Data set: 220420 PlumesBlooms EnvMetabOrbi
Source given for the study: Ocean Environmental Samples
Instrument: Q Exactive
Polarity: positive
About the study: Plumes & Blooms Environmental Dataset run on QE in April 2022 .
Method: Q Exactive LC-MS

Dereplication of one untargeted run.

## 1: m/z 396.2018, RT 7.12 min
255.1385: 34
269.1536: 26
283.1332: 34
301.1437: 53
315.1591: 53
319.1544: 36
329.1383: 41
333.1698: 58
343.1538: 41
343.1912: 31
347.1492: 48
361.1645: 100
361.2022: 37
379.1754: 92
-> Ion C20H30NO7+, likely [M+NH4]+ of C20H26O7; structure open.
Peaks:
  379.1754 = C20H27O7+ loss of NH3
  361.1645 = C20H25O6+ loss of H2O + NH3
  347.1492 = C19H23O6+ loss of CH7NO
  343.1538 = C20H23O5+ loss of 2 H2O + NH3
  333.1698 = C19H25O5+ loss of CH5NO2
  329.1383 = C19H21O5+ loss of CH9NO2
  319.1544 = C18H23O5+ loss of C2H7NO2
  315.1591 = C19H23O4+ loss of CH7NO3
  301.1437 = C18H21O4+ loss of C2H9NO3
  283.1332 = C18H19O3+
  269.1536 = C18H21O2+
  255.1385 = C17H19O2+

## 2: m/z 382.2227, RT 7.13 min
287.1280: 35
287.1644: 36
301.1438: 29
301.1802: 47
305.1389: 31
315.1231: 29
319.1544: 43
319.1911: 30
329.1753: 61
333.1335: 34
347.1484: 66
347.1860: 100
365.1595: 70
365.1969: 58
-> Ion C20H32NO6+, likely [M+NH4]+ of C20H28O6; structure open.
Peaks:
  365.1969 = C20H29O6+ loss of NH3
  347.1860 = C20H27O5+ loss of H2O + NH3
  329.1753 = C20H25O4+ loss of 2 H2O + NH3
  319.1911 = C19H27O4+ loss of CH5NO2
  319.1544 = C18H23O5+ loss of C2H9NO
  305.1389 = C17H21O5+ loss of C3H11NO
  301.1802 = C19H25O3+ loss of CH7NO3
  301.1438 = C18H21O4+ loss of C2H11NO2
  287.1644 = C18H23O3+ loss of C2H9NO3
  287.1280 = C17H19O4+ loss of C3H13NO2

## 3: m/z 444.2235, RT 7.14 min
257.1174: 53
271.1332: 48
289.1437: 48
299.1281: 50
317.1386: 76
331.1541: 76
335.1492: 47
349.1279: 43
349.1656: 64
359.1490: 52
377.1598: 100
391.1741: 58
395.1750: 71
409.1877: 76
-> Ion C21H34NO9+, likely [M+NH4]+ of C21H30O9; structure open.
Peaks:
  377.1598 = C20H25O7+ loss of CH9NO2
  359.1490 = C20H23O6+ loss of CH11NO3
  349.1656 = C19H25O6+ loss of C2H9NO3
  349.1279 = C18H21O7+ loss of C3H13NO2
  335.1492 = C18H23O6+
  331.1541 = C19H23O5+
  317.1386 = C18H21O5+
  299.1281 = C18H19O4+

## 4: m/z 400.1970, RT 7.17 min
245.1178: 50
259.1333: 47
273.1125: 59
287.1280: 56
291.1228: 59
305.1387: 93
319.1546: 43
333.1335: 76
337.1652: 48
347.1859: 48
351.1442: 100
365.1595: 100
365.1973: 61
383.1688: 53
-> Ion C19H30NO8+, likely [M+NH4]+ of C19H26O8; structure open.
Peaks:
  365.1595 = C19H25O7+ loss of H2O + NH3
  351.1442 = C18H23O7+ loss of CH7NO
  337.1652 = C18H25O6+ loss of CH5NO2
  333.1335 = C18H21O6+ loss of CH9NO2
  319.1546 = C18H23O5+ loss of CH7NO3
  305.1387 = C17H21O5+ loss of C2H9NO3
  291.1228 = C16H19O5+
  287.1280 = C17H19O4+
  273.1125 = C16H17O4+
  259.1333 = C16H19O3+

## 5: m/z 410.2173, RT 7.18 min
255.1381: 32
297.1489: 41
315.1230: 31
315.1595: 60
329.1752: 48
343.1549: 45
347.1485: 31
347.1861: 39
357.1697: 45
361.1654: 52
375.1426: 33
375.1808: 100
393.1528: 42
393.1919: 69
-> Ion C21H32NO7+, likely [M+NH4]+ of C21H28O7; structure open.
Peaks:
  393.1919 = C21H29O7+ loss of NH3
  375.1808 = C21H27O6+ loss of H2O + NH3
  361.1654 = C20H25O6+ loss of CH7NO
  357.1697 = C21H25O5+ loss of 2 H2O + NH3
  347.1861 = C20H27O5+ loss of CH5NO2
  347.1485 = C19H23O6+ loss of C2H9NO
  343.1549 = C20H23O5+ loss of CH9NO2
  329.1752 = C20H25O4+ loss of CH7NO3
  315.1595 = C19H23O4+ loss of C2H9NO3
  315.1230 = C18H19O5+ loss of C3H13NO2
  297.1489 = C19H21O3+

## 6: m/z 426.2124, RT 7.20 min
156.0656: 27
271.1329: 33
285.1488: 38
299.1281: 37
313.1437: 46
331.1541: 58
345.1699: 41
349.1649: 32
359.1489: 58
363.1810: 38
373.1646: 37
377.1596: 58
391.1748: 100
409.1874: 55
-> The ion is C21H32NO8+.
Peaks:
  409.1874 = C21H29O8+ loss of NH3
  391.1748 = C21H27O7+ loss of H2O + NH3
  377.1596 = C20H25O7+ loss of CH7NO
  373.1646 = C21H25O6+ loss of 2 H2O + NH3
  363.1810 = C20H27O6+ loss of CH5NO2
  359.1489 = C20H23O6+ loss of CH9NO2
  349.1649 = C19H25O6+ loss of C2H7NO2
  345.1699 = C20H25O5+ loss of CH7NO3
  331.1541 = C19H23O5+ loss of C2H9NO3
  313.1437 = C19H21O4+
  299.1281 = C18H19O4+
  285.1488 = C18H21O3+
  156.0656 = C7H10NO3+

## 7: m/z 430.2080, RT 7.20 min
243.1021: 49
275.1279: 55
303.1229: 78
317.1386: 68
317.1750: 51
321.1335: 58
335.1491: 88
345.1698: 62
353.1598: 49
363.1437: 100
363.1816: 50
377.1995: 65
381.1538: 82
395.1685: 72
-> Ion C20H32NO9+, likely [M+NH4]+ of C20H28O9; structure open.
Peaks:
  381.1538 = C19H25O8+ loss of CH7NO
  363.1437 = C19H23O7+ loss of CH9NO2
  353.1598 = C18H25O7+ loss of C2H7NO2
  335.1491 = C18H23O6+ loss of C2H9NO3
  321.1335 = C17H21O6+
  317.1750 = C19H25O4+
  317.1386 = C18H21O5+
  303.1229 = C17H19O5+

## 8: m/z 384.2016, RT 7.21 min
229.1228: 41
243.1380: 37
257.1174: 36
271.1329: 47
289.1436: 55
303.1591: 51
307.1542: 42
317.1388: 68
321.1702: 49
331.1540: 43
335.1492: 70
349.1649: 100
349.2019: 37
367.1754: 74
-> Ion C19H30NO7+, likely [M+NH4]+ of C19H26O7; structure open.
Peaks:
  367.1754 = C19H27O7+ loss of NH3
  349.1649 = C19H25O6+ loss of H2O + NH3
  335.1492 = C18H23O6+ loss of CH7NO
  331.1540 = C19H23O5+ loss of 2 H2O + NH3
  321.1702 = C18H25O5+ loss of CH5NO2
  317.1388 = C18H21O5+ loss of CH9NO2
  307.1542 = C17H23O5+ loss of C2H7NO2
  303.1591 = C18H23O4+ loss of CH7NO3
  289.1436 = C17H21O4+ loss of C2H9NO3
  271.1329 = C17H19O3+
  257.1174 = C16H17O3+
  243.1380 = C16H19O2+

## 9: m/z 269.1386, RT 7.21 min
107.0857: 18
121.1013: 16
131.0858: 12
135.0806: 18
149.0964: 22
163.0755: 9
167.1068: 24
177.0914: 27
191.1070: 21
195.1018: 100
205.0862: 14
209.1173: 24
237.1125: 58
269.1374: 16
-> Ion C14H21O5+, likely [M+H]+ of C14H20O5; structure open.
Peaks:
  269.1374 = C14H21O5+ precursor
  237.1125 = C13H17O4+ loss of CH4O
  209.1173 = C12H17O3+ loss of C2H4O2
  205.0862 = C12H13O3+ loss of C2H8O2
  195.1018 = C11H15O3+ loss of C3H6O2
  191.1070 = C12H15O2+ loss of C2H6O3
  177.0914 = C11H13O2+ loss of C3H8O3
  167.1068 = C10H15O2+
  163.0755 = C10H11O2+
  149.0964 = C10H13O+
  135.0806 = C9H11O+
  131.0858 = C10H11+
  121.1013 = C9H13+
  107.0857 = C8H11+

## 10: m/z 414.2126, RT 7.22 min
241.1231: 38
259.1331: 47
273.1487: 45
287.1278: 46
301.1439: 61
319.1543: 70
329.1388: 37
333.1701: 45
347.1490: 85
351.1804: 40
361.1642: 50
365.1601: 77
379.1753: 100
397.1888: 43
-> Ion C20H32NO8+, likely [M+NH4]+ of C20H28O8; structure open.
Peaks:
  379.1753 = C20H27O7+ loss of H2O + NH3
  365.1601 = C19H25O7+ loss of CH7NO
  361.1642 = C20H25O6+ loss of 2 H2O + NH3
  351.1804 = C19H27O6+ loss of CH5NO2
  347.1490 = C19H23O6+ loss of CH9NO2
  333.1701 = C19H25O5+ loss of CH7NO3
  329.1388 = C19H21O5+ loss of CH11NO3
  319.1543 = C18H23O5+ loss of C2H9NO3
  301.1439 = C18H21O4+
  287.1278 = C17H19O4+
  273.1487 = C17H21O3+

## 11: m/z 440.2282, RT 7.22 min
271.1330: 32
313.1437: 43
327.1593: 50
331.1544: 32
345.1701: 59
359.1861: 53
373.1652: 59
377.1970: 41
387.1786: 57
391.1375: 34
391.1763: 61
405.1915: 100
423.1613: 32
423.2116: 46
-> Ion C22H34NO8+, likely [M+NH4]+ of C22H30O8; structure open.
Peaks:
  405.1915 = C22H29O7+ loss of H2O + NH3
  391.1763 = C21H27O7+ loss of CH7NO
  377.1970 = C21H29O6+ loss of CH5NO2
  373.1652 = C21H25O6+ loss of CH9NO2
  359.1861 = C21H27O5+ loss of CH7NO3
  345.1701 = C20H25O5+ loss of C2H9NO3
  331.1544 = C19H23O5+
  327.1593 = C20H23O4+
  313.1437 = C19H21O4+

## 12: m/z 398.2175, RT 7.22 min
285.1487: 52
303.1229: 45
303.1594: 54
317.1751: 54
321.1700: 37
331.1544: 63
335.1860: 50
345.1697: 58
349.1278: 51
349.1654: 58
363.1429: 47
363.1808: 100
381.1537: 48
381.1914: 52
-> Ion C20H32NO7+, likely [M+NH4]+ of C20H28O7; structure open.
Peaks:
  381.1914 = C20H29O7+ loss of NH3
  363.1808 = C20H27O6+ loss of H2O + NH3
  349.1654 = C19H25O6+ loss of CH7NO
  345.1697 = C20H25O5+ loss of 2 H2O + NH3
  335.1860 = C19H27O5+ loss of CH5NO2
  331.1544 = C19H23O5+ loss of CH9NO2
  321.1700 = C18H25O5+ loss of C2H7NO2
  317.1751 = C19H25O4+ loss of CH7NO3
  303.1594 = C18H23O4+ loss of C2H9NO3
  303.1229 = C17H19O5+ loss of C3H13NO2
  285.1487 = C18H21O3+

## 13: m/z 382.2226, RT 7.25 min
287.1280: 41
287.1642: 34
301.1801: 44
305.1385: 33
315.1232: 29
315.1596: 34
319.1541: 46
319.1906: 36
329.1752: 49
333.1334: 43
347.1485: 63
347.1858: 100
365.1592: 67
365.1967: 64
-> Ion C20H32NO6+, likely [M+NH4]+ of C20H28O6; structure open.
Peaks:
  365.1967 = C20H29O6+ loss of NH3
  347.1858 = C20H27O5+ loss of H2O + NH3
  329.1752 = C20H25O4+ loss of 2 H2O + NH3
  319.1906 = C19H27O4+ loss of CH5NO2
  319.1541 = C18H23O5+ loss of C2H9NO
  315.1596 = C19H23O4+ loss of CH9NO2
  305.1385 = C17H21O5+ loss of C3H11NO
  301.1801 = C19H25O3+ loss of CH7NO3
  287.1642 = C18H23O3+ loss of C2H9NO3
  287.1280 = C17H19O4+ loss of C3H13NO2

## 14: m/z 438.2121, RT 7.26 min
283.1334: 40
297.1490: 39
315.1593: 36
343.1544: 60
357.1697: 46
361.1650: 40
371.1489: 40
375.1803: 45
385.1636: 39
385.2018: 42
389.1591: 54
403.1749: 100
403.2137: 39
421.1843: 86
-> The ion is C22H32NO8+. Likely class: Prenol lipids.
Peaks:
  403.1749 = C22H27O7+ loss of H2O + NH3
  389.1591 = C21H25O7+ loss of CH7NO
  375.1803 = C21H27O6+ loss of CH5NO2
  371.1489 = C21H23O6+ loss of CH9NO2
  361.1650 = C20H25O6+ loss of C2H7NO2
  357.1697 = C21H25O5+ loss of CH7NO3
  343.1544 = C20H23O5+ loss of C2H9NO3
  315.1593 = C19H23O4+
  297.1490 = C19H21O3+

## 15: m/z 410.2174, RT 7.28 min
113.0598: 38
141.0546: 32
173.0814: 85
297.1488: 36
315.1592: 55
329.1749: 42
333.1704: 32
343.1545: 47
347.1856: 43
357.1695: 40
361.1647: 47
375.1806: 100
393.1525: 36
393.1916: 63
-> Ion C21H32NO7+, likely [M+NH4]+ of C21H28O7; structure open.
Peaks:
  393.1916 = C21H29O7+ loss of NH3
  375.1806 = C21H27O6+ loss of H2O + NH3
  361.1647 = C20H25O6+ loss of CH7NO
  357.1695 = C21H25O5+ loss of 2 H2O + NH3
  347.1856 = C20H27O5+ loss of CH5NO2
  343.1545 = C20H23O5+ loss of CH9NO2
  333.1704 = C19H25O5+ loss of C2H7NO2
  329.1749 = C20H25O4+ loss of CH7NO3
  315.1592 = C19H23O4+ loss of C2H9NO3
  297.1488 = C19H21O3+
  173.0814 = C8H13O4+
  141.0546 = C7H9O3+
  113.0598 = C6H9O2+

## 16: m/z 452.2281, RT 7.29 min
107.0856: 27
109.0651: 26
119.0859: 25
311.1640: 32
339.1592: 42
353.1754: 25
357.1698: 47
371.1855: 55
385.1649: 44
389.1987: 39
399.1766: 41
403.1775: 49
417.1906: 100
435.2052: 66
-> Ion C23H34NO8+, likely [M+NH4]+ of C23H30O8; structure open.
Peaks:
  417.1906 = C23H29O7+ loss of H2O + NH3
  385.1649 = C22H25O6+ loss of CH9NO2
  371.1855 = C22H27O5+ loss of CH7NO3
  357.1698 = C21H25O5+ loss of C2H9NO3
  353.1754 = C22H25O4+ loss of CH9NO4
  339.1592 = C21H23O4+
  311.1640 = C20H23O3+
  119.0859 = C9H11+
  109.0651 = C7H9O+
  107.0856 = C8H11+

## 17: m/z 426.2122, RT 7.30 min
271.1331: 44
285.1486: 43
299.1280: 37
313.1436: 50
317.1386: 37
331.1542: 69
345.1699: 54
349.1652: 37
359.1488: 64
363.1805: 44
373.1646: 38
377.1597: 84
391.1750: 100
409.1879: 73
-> Ion C21H32NO8+, likely [M+NH4]+ of C21H28O8; structure open.
Peaks:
  391.1750 = C21H27O7+ loss of H2O + NH3
  377.1597 = C20H25O7+ loss of CH7NO
  373.1646 = C21H25O6+ loss of 2 H2O + NH3
  363.1805 = C20H27O6+ loss of CH5NO2
  359.1488 = C20H23O6+ loss of CH9NO2
  349.1652 = C19H25O6+ loss of C2H7NO2
  345.1699 = C20H25O5+ loss of CH7NO3
  331.1542 = C19H23O5+ loss of C2H9NO3
  317.1386 = C18H21O5+
  313.1436 = C19H21O4+
  299.1280 = C18H19O4+
  285.1486 = C18H21O3+

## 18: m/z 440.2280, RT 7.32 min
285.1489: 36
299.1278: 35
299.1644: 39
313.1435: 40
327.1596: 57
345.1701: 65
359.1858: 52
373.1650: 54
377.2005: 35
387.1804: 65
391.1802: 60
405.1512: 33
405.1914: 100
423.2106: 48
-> Ion C22H34NO8+, likely [M+NH4]+ of C22H30O8; structure open.
Peaks:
  405.1914 = C22H29O7+ loss of H2O + NH3
  387.1804 = C22H27O6+ loss of 2 H2O + NH3
  373.1650 = C21H25O6+ loss of CH9NO2
  359.1858 = C21H27O5+ loss of CH7NO3
  345.1701 = C20H25O5+ loss of C2H9NO3
  327.1596 = C20H23O4+
  313.1435 = C19H21O4+
  299.1644 = C19H23O3+

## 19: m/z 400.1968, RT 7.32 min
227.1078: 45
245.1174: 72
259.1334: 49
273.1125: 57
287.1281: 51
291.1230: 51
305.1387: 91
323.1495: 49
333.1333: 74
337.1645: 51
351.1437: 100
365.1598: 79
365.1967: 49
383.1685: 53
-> Ion C19H30NO8+, likely [M+NH4]+ of C19H26O8; structure open.
Peaks:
  365.1598 = C19H25O7+ loss of H2O + NH3
  351.1437 = C18H23O7+ loss of CH7NO
  337.1645 = C18H25O6+ loss of CH5NO2
  333.1333 = C18H21O6+ loss of CH9NO2
  323.1495 = C17H23O6+ loss of C2H7NO2
  305.1387 = C17H21O5+ loss of C2H9NO3
  291.1230 = C16H19O5+
  287.1281 = C17H19O4+
  273.1125 = C16H17O4+
  259.1334 = C16H19O3+

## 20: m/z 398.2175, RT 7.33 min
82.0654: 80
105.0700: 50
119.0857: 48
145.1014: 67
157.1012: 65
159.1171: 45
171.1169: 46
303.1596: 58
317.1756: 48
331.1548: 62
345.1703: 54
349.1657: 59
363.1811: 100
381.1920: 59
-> The ion is C20H32NO7+.
Peaks:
  381.1920 = C20H29O7+ loss of NH3
  363.1811 = C20H27O6+ loss of H2O + NH3
  349.1657 = C19H25O6+ loss of CH7NO
  345.1703 = C20H25O5+ loss of 2 H2O + NH3
  331.1548 = C19H23O5+ loss of CH9NO2
  317.1756 = C19H25O4+ loss of CH7NO3
  303.1596 = C18H23O4+ loss of C2H9NO3
  171.1169 = C13H15+
  159.1171 = C12H15+
  157.1012 = C12H13+
  145.1014 = C11H13+
  119.0857 = C9H11+
  105.0700 = C8H9+
